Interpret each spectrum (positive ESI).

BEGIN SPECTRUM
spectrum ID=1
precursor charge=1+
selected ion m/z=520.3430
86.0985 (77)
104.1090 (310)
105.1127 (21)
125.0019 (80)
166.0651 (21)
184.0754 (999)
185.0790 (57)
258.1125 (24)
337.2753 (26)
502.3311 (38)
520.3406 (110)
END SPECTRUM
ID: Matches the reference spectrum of LPC 18:2: C26H50NO7P, ion [M+H]+. Double-bond position and branching are not determined. Class: lysophosphatidylcholine. Retention 376 s.
Fragment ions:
  m/z 166.0651 C12H8N+
  m/z 184.0754 C12H10NO+
  m/z 502.3311 C26H49NO6P+ (H2O lost)
  m/z 520.3406 C26H51NO7P+ (precursor)

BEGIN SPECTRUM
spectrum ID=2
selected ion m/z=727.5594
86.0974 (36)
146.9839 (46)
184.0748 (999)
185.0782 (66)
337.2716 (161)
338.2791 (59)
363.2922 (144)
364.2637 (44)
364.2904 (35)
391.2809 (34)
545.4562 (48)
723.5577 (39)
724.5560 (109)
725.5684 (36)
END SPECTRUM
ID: No confident match or formula. Retention 591 s.

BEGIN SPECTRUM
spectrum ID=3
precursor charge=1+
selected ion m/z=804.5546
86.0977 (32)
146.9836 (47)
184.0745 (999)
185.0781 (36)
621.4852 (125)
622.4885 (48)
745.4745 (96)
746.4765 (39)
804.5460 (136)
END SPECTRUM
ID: Ion formula C46H79NO8P+; adduct and structure open. Class: Glycerophospholipids. Confidence 0.94. Retention 610 s.
Fragment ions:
  m/z 146.9836 C4H4O4P+
  m/z 184.0745 C5H15NO4P+
  m/z 621.4852 C34H70O7P+
  m/z 804.5460 C46H79NO8P+ (precursor)

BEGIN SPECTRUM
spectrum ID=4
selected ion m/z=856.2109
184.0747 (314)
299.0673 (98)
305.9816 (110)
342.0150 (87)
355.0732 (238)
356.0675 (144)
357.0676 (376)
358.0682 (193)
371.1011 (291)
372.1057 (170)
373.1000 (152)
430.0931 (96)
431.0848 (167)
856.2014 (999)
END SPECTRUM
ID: No confident match or formula. Retention 625 s.

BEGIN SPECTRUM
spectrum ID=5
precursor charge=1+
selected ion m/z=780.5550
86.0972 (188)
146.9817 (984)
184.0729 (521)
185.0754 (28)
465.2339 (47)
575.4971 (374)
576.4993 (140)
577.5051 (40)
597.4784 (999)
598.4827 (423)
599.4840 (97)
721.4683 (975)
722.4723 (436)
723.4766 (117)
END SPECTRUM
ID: Ion formula C42H80NNaO8P+; adduct and structure open. Class: Glycerophospholipids. Confidence 0.98. Retention 728 s.
Fragment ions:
  m/z 86.0972 C5H12N+
  m/z 146.9817 C2H5NaO4P+

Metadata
Sample origin: Homo sapiens
MS platform: maXis
Preparation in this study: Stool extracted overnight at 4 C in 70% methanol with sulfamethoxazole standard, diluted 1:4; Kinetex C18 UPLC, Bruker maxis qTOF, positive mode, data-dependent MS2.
Material: blood serum
Clinical group: inflammatory bowel disease
Project: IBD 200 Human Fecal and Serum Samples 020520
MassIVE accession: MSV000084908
